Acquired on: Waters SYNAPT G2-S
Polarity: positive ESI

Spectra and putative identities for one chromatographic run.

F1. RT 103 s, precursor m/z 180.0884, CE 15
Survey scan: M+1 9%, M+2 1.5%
(107.0619, 2), (107.0736, 1), (108.0431, 7), (110.0357, 51) C4H4N3O+ (loss of C3H6N2), (111.0380, 2), (118.0706, 1), (119.0352, 1), (120.0196, 3), (120.0818, 2), (122.0596, 9), (124.0766, 2), (135.0310, 55) C5H3N4O+ (loss of C2H7N), (136.0254, 2), (136.0387, 4), (136.0770, 3), (137.0464, 7) C5H5N4O+ (loss of C2H5N), (137.0824, 25) C6H9N4+ (loss of HNCO), (147.0544, 5), (154.0692, 1), (160.0766, 1), (162.0778, 13) C7H8N5+ (loss of H2O), (163.0619, 7) C7H7N4O+ (loss of NH3), (163.0816, 1), (164.0576, 3) C6H6N5O+ (loss of CH4), (164.0697, 1), (165.0654, 5), (178.0715, 3), (180.0883, 100) C7H10N5O+ (precursor)
Annotation: Ion formula C7H10N5O+; adduct and structure open.

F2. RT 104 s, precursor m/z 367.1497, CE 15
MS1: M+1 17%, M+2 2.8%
(118.0654, 21) C8H8N+, (129.0705, 46) C10H9+, (130.0660, 49) C9H8N+, (132.0815, 37) C9H10N+, (143.0726, 23), (144.0811, 77) C10H10N+, (146.0604, 19) C9H8NO+, (154.0658, 43), (155.0720, 18), (156.0812, 99) C11H10N+, (157.0861, 23), (158.0968, 23) C11H12N+, (160.0764, 33) C10H10NO+, (166.0661, 18) C12H8N+, (167.0726, 25), (168.0812, 53) C12H10N+ (loss of C5H13NO7), (170.0601, 100) C11H8NO+ (loss of C6H15NO6), (180.0823, 22) C13H10N+ (loss of C4H13NO7), (182.0603, 62) C12H8NO+ (loss of C5H15NO6), (183.0662, 31), (183.0925, 20) C12H11N2+ (loss of C5H12O7), (184.0764, 85) C12H10NO+ (loss of C5H13NO6), (202.0867, 26) C12H12NO2+ (loss of C5H11NO5), (212.0707, 23), (229.0974, 34) C13H13N2O2+ (loss of C4H10O5), (230.0809, 60) C13H12NO3+ (loss of C4H11NO4), (258.1134, 19) C15H16NO3+ (loss of C2H7NO4), (332.1113, 21) C17H18NO6+ (loss of H2O + NH3)
Annotation: [M+H]+ of C17H22N2O7. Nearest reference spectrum 1-beta-D-Glucopyranosyl-L-tryptophan, NC(Cc1cn(C2OC(CO)C(O)C(O)C2O)c2ccccc12)C(=O)O; the fit is partial, so an isomer is as likely. (Nucleoside and nucleotide analogues)

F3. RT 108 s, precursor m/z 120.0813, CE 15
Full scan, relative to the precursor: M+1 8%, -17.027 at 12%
(102.0458, 6), (103.0546, 100) C8H7+ (loss of NH3), (104.9140, 3), (117.0572, 3), (118.0663, 5), (120.0820, 48) C8H10N+ (precursor)
Annotation: Ion formula C8H10N+; adduct and structure open.

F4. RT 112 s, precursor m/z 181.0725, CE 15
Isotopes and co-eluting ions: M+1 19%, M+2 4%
(108.0485, 4), (108.0562, 26) C5H6N3+ (loss of C2H3NO2), (110.0345, 11) C4H4N3O+ (loss of C3H5NO), (110.0723, 18) C5H8N3+ (loss of C2HNO2), (111.0564, 2) C5H7N2O+ (loss of C2H2N2O), (119.0604, 3), (120.0444, 2), (120.0569, 2) C6H6N3+ (loss of CH3NO2), (121.0602, 2), (122.0595, 37), (123.0440, 10), (124.0641, 3), (124.0763, 3), (134.0856, 2), (135.0307, 11) C5H3N4O+ (loss of C2H6O), (135.0663, 23) C6H7N4+ (loss of CH2O2), (136.0691, 2), (136.0885, 2), (137.0831, 34) C6H9N4+ (loss of CO2), (138.0660, 18) C6H8N3O+ (loss of HNCO), (139.0688, 3), (148.0374, 6), (149.0467, 2) C6H5N4O+ (loss of CH4O), (162.0795, 3), (163.0619, 45) C7H7N4O+ (loss of H2O), (166.0857, 8), (170.0811, 5), (181.0724, 100) C7H9N4O2+ (precursor)
Annotation: C7H9N4O2+; most likely C7H8N4O2 as [M+H]+. No structure assigned.
Candidates for C7H8N4O2 [M+H]+, with the chance of each: Theobromine, Cn1cnc2c1c(=O)[nH]c(=O)n2C (0.23) | other (0.77)

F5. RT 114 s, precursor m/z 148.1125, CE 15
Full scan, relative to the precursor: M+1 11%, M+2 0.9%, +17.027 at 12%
(104.0512, 3), (105.0553, 11), (106.0652, 18) C7H8N+ (loss of C3H6), (107.0691, 4), (107.0741, 6), (108.0579, 4), (108.0668, 3), (109.0772, 8), (116.0630, 9), (117.0578, 30), (118.0653, 51) C8H8N+ (loss of C2H6), (119.0707, 13), (120.0806, 13) C8H10N+ (loss of C2H4), (122.0972, 4), (126.0453, 3), (130.0653, 8), (131.0760, 4), (132.0815, 100) C9H10N+ (loss of CH4), (133.0881, 44), (133.0922, 13), (134.0527, 3), (134.0926, 8), (135.0914, 5), (135.1074, 3), (137.0562, 3), (146.0936, 3), (146.0989, 16), (148.1130, 98) C10H14N+ (precursor)
Annotation: C10H14N+; most likely C10H13N as [M+H]+. No structure assigned.
Candidates for C10H13N [M+H]+, with the chance of each: Actinidine, Cc1cncc2c1CCC2C (0.21) | other (0.79)

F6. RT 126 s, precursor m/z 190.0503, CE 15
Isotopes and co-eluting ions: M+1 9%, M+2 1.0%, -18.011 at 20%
(116.0502, 57) C8H6N+ (loss of C2H2O3), (117.0323, 13) C8H5O+ (loss of C2H3NO2), (120.0798, 22), (120.0838, 17), (121.0285, 11) C7H5O2+ (loss of C3H3NO), (122.0373, 12), (125.0602, 16), (127.0543, 15), (128.0514, 19), (130.0655, 13), (131.0484, 28) C9H7O+ (loss of CHNO2), (133.0293, 34) C8H5O2+ (loss of C2H3NO), (141.0719, 11), (144.0442, 100) C9H6NO+ (loss of CH2O2), (145.0517, 16), (145.0842, 16), (146.0354, 13), (146.0588, 11) C9H8NO+ (loss of CO2), (146.0967, 11), (147.0668, 13), (147.0774, 21), (149.0495, 11), (150.0337, 19), (155.0820, 11), (162.0549, 21) C9H8NO2+ (loss of CO), (164.0690, 15), (167.0724, 13), (178.0289, 18)
Annotation: Ion formula C10H8NO3+; adduct and structure open.

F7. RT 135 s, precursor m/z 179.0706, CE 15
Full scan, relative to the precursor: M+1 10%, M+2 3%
(107.0491, 7) C7H7O+ (loss of C3H4O2), (108.0801, 8), (110.9782, 5), (117.0583, 7), (118.0383, 10), (118.0431, 9), (119.0851, 6), (120.9984, 7), (122.0370, 23), (122.0632, 5), (123.0444, 7) C7H7O2+ (loss of C3H4O), (123.0809, 7) C8H11O+ (loss of C2O2), (124.0494, 7), (128.0608, 5), (134.0600, 9), (134.0703, 7), (136.0240, 6), (136.0530, 14), (137.0596, 100) C8H9O2+ (loss of C2H2O), (138.0558, 7), (138.0634, 16), (138.0925, 9), (146.0376, 5), (153.0691, 6), (155.1200, 6), (163.0407, 25), (164.0471, 72), (179.0696, 48) C10H11O3+ (precursor)
Annotation: Ion formula C10H11O3+; adduct and structure open.
Candidates, with the chance of each: 3',5'-Dimethoxy-4'-hydroxyacetophenone, COc1cc(C(C)=O)cc(OC)c1O as [M+H-H2O]+ (0.25) | 4-hydroxy-5-methoxy-2,3-dihydroinden-1-one, COc1ccc2c(c1O)CCC2=O as [M+H]+ (0.04) | 5-Acetyl-2-methoxybenzaldehyde, COc1ccc(C(C)=O)cc1C=O as [M+H]+ (0.04) | other (0.67)

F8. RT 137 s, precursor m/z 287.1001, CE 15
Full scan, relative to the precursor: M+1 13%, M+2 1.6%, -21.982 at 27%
(123.0542, 14), (124.0060, 1), (124.0386, 5) C6H6NO2+ (loss of C7H10NNaO2), (124.0576, 2), (130.0650, 1) C9H8N+ (loss of C4H8NNaO4), (146.0377, 1), (151.0479, 17) C5H8N2NaO2+ (loss of C8H8O2), (152.0317, 9) C5H7NNaO3+ (loss of C8H9NO), (153.0355, 1), (159.0426, 2) C8H8NaO2+ (loss of C5H8N2O2), (168.0499, 1), (169.0586, 6) C5H10N2NaO3+ (loss of C8H6O), (172.9160, 1), (178.0846, 1) C8H13NNaO2+ (loss of C5H3NO2), (185.0594, 1) C12H9O2+ (loss of CH7N2NaO2), (209.0243, 2), (211.0354, 2) C11H8NaO3+ (loss of C2H8N2O), (227.1146, 1), (241.0940, 6) C12H14N2NaO2+ (loss of CH2O2), (242.0798, 16) C12H13NNaO3+ (loss of CH3NO), (242.1009, 1), (242.1653, 2), (243.0778, 1), (256.7455, 1), (268.2513, 2), (270.0736, 22) C13H13NNaO4+ (loss of NH3), (271.0785, 8), (287.0998, 100) C13H16N2NaO4+ (precursor)
Annotation: [M+Na]+ of C13H16N2O4: Phenylacetylglutamine, NC(=O)CCC(NC(=O)Cc1ccccc1)C(=O)O. Likely class: Carboxylic acids and derivatives.
Candidates for C13H16N2O4 [M+Na]+, with the chance of each: Phenylacetylglutamine, NC(=O)CCC(NC(=O)Cc1ccccc1)C(=O)O (0.91) | other (0.09)

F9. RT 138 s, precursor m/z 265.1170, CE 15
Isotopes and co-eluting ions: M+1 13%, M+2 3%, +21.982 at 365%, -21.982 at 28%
(102.0545, 2), (129.0664, 6) C5H9N2O2+ (loss of C8H8O2), (130.0504, 100) C5H8NO3+ (piece *C(CCC(N)=O)C(=O)O), (131.0538, 6), (136.0763, 14) C8H10NO+ (piece *NC(=O)Cc1ccccc1)
Annotation: [M+H]+ of C13H16N2O4: Phenylacetylglutamine, NC(=O)CCC(NC(=O)Cc1ccccc1)C(=O)O. Likely class: Carboxylic acids and derivatives.
Candidates for C13H16N2O4 [M+H]+, with the chance of each: Phenylacetylglutamine, NC(=O)CCC(NC(=O)Cc1ccccc1)C(=O)O (0.94) | other (0.06)

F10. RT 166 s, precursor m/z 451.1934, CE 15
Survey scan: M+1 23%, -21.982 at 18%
(131.0870, 2), (147.9825, 3), (161.1327, 4), (171.0822, 2), (199.0225, 3), (217.0314, 4), (259.1646, 3), (274.1084, 2), (275.1621, 100) C15H24NaO3+ (loss of C6H8O6), (276.1266, 2), (276.1658, 22), (277.1037, 4), (277.1765, 6) C15H26NaO3+ (loss of C6H6O6), (284.9658, 2), (332.1131, 2), (332.1216, 2), (337.3365, 4), (451.1934, 16) C21H32NaO9+ (precursor)
Annotation: C21H32NaO9+; most likely C21H32O9 as [M+Na]+. No structure assigned.

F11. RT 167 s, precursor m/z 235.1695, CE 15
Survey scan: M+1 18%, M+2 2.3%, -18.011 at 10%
(105.0698, 8) C8H9+ (loss of C7H14O2), (107.0495, 53) C7H7O+ (loss of C8H16O), (107.0859, 7) C8H11+ (loss of C7H12O2), (111.0815, 14) C7H11O+ (loss of C8H12O), (117.0573, 6), (117.0731, 7), (119.0867, 7) C9H11+ (loss of C6H12O2), (120.0819, 6), (121.0625, 11), (129.0694, 17) C10H9+ (loss of C5H14O2), (132.9061, 10), (133.9034, 6), (133.9126, 12), (134.1035, 6), (135.0821, 7), (143.0847, 6), (147.1182, 8) C11H15+ (loss of C4H8O2), (149.9085, 9), (150.9164, 6), (165.8977, 8), (172.0781, 8), (175.1143, 8), (177.1270, 100) C12H17O+ (loss of C3H6O), (178.1338, 24), (187.1143, 15), (189.1276, 7) C13H17O+ (loss of C2H6O), (192.0817, 7), (217.1586, 11) C15H21O+ (loss of H2O)
Annotation: Ion formula C15H23O2+; adduct and structure open.
Candidates for C15H22O2 [M+H]+, with the chance of each: Curcumenone, CC(=O)CCC1C2CC(=C(C)C)C(=O)CC12C (0.14) | axinysone B, CC1CCC(O)C2=CC(=O)C3C(C3(C)C)C21C (0.04) | other (0.82)

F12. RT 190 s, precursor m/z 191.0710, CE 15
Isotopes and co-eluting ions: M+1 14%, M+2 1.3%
(102.0466, 30), (105.0343, 90) C7H5O+ (loss of C4H6O2), (106.0364, 10), (112.9318, 10), (115.0539, 19) C9H7+ (loss of C2H4O3), (117.0317, 20), (117.0360, 14), (118.0455, 19), (119.0496, 57) C8H7O+ (loss of C3H4O2), (120.0569, 33), (130.0430, 15), (131.0505, 13) C9H7O+ (loss of C2H4O2), (132.0470, 13), (132.0588, 45), (133.0293, 77) C8H5O2+ (loss of C3H6O), (133.0601, 11), (133.1030, 11), (135.0437, 30) C8H7O2+ (loss of C3H4O), (135.0919, 10), (146.0653, 10), (147.0449, 38) C9H7O2+ (loss of C2H4O), (148.0526, 56), (149.0567, 15), (163.0748, 100) C10H11O2+ (loss of CO), (164.8115, 10), (172.8608, 14), (185.1412, 12), (191.0730, 16)
Annotation: Ion formula C11H11O3+; adduct and structure open.

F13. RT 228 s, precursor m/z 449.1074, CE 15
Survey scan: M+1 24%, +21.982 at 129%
(119.0501, 3), (125.0226, 3), (147.0452, 24) C9H7O2+, (148.0480, 2), (153.0193, 80) C7H5O4+, (154.0228, 8), (155.0262, 2), (199.0201, 5), (200.0377, 5), (273.0758, 100) C15H13O5+ (loss of C6H8O6), (273.1105, 41) C16H17O4+ (loss of C5H4O7), (274.0757, 10), (274.0831, 12), (274.1131, 7), (275.0825, 4), (275.1198, 2), (276.1601, 3)
Annotation: Ion formula C21H21O11+; adduct and structure open. Likely class: Flavonoids.

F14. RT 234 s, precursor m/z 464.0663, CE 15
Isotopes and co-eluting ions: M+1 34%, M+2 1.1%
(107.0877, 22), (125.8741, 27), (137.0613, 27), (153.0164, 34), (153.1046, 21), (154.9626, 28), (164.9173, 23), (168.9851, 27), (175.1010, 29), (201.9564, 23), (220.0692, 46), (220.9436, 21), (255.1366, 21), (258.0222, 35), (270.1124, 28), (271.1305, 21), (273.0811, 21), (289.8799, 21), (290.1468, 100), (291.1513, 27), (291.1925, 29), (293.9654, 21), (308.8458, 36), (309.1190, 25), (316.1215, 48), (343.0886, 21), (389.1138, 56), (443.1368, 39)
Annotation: Unknown.

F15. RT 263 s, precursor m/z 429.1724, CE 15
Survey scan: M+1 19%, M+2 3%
(253.1415, 100) C12H22NaO4+ (loss of C6H8O6), (254.1453, 15), (429.1709, 17) C18H30NaO10+ (precursor)
Annotation: Ion formula C18H30NaO10+; adduct and structure open.

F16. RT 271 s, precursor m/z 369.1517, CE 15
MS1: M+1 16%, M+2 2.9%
(109.9442, 1), (140.1022, 1), (149.1308, 1), (161.0887, 1), (163.0030, 2), (181.0119, 3), (193.0494, 1), (193.1202, 52) C10H18NaO2+ (loss of C6H8O6), (194.1228, 10), (199.0214, 9) C6H8NaO6+ (loss of C10H18O2), (217.0340, 4) C8H9O7+ (loss of C8H17NaO), (235.1317, 2), (252.8671, 1), (286.8109, 1), (298.7558, 2), (333.8753, 1), (345.3537, 1), (351.1350, 1), (369.1507, 100) C16H26NaO8+ (precursor)
Annotation: C16H26NaO8+; most likely C16H26O8 as [M+Na]+. No structure assigned.

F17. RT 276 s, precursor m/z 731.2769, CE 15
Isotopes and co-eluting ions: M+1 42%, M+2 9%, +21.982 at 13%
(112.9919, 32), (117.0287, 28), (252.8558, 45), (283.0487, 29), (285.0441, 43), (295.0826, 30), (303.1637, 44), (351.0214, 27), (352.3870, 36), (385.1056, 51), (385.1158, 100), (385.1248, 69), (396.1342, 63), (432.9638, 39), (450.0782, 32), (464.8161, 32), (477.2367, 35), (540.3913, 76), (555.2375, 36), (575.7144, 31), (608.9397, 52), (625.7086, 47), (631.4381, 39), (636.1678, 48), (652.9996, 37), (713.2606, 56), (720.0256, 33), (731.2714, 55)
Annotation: Unassigned.

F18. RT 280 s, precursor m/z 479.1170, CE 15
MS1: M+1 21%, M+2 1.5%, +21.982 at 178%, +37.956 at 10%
(111.0082, 3), (117.0344, 17) C8H5O+, (137.0585, 3), (145.0283, 14) C9H5O2+, (149.0569, 4), (149.0636, 4), (151.0769, 2), (153.0188, 91) C7H5O4+, (154.0237, 5), (177.0548, 63) C10H9O3+, (178.0548, 3), (179.0331, 6) C9H7O4+, (219.0644, 4) C12H11O4+, (225.7729, 4), (234.9818, 4), (270.1251, 3), (276.1084, 3), (293.1188, 3), (303.0858, 100) C16H15O6+ (loss of C6H8O6), (304.0872, 33), (305.0916, 7), (322.8794, 3), (341.1386, 3), (359.1526, 5), (369.4428, 3), (400.1810, 4), (419.1896, 4), (437.9027, 6)
Annotation: Ion formula C22H23O12+; adduct and structure open. Likely class: Flavonoids.

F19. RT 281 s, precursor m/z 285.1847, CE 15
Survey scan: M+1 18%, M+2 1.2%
(105.0703, 61) C8H9+ (loss of C11H16O2), (115.0545, 42) C9H7+ (loss of C10H18O2), (117.0713, 31) C9H9+ (loss of C10H16O2), (119.0854, 23) C9H11+ (loss of C10H14O2), (128.0633, 58), (129.0707, 55) C10H9+ (loss of C9H16O2), (131.0862, 61) C10H11+ (loss of C9H14O2), (141.0710, 58) C11H9+ (loss of C8H16O2), (142.0794, 40), (143.0857, 81) C11H11+ (loss of C8H14O2), (145.1006, 58) C11H13+ (loss of C8H12O2), (153.0711, 26) C12H9+ (loss of C7H16O2), (154.0760, 29), (155.0854, 86) C12H11+ (loss of C7H14O2), (157.1005, 71) C12H13+ (loss of C7H12O2), (159.1194, 29), (163.0773, 19), (165.0701, 57), (167.0843, 26) C13H11+ (loss of C6H14O2), (169.1026, 69) C13H13+ (loss of C6H12O2), (171.1162, 20) C13H15+ (loss of C6H10O2), (181.1010, 36) C14H13+ (loss of C5H12O2), (182.1065, 27), (183.1175, 100) C14H15+ (loss of C5H10O2), (197.1333, 50) C15H17+ (loss of C4H8O2), (212.8734, 20), (229.1213, 25) C15H17O2+ (loss of C4H8), (239.1783, 62) C18H23+ (loss of CH2O2)
Annotation: Ion formula C19H25O2+; adduct and structure open.

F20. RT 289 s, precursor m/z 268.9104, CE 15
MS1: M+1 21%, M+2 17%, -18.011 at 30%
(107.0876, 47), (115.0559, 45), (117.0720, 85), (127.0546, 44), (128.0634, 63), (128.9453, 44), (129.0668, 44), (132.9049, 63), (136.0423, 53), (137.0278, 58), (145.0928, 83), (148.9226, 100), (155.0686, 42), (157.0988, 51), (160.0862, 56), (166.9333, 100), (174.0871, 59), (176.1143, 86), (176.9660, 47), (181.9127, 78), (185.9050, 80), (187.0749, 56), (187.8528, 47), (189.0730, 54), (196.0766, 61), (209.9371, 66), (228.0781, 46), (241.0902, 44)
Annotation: Not annotated.

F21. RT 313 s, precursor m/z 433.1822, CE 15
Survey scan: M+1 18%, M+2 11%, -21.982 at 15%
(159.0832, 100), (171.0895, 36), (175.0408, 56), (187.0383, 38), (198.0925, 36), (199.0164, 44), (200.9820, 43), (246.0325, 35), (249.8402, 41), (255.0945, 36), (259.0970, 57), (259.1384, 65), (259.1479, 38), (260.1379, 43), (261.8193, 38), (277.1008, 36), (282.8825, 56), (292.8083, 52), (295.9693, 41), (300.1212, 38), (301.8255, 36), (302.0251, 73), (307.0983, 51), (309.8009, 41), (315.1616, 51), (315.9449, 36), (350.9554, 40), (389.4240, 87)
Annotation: No confident match or formula.

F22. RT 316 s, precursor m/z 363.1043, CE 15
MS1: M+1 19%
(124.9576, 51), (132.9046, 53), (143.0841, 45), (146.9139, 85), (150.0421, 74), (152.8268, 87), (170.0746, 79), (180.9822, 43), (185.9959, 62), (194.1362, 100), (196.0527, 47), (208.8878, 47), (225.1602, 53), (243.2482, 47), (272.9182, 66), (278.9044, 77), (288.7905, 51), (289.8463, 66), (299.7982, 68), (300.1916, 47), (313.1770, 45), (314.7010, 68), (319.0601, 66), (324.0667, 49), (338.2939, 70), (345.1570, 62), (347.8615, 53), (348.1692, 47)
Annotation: Unassigned.
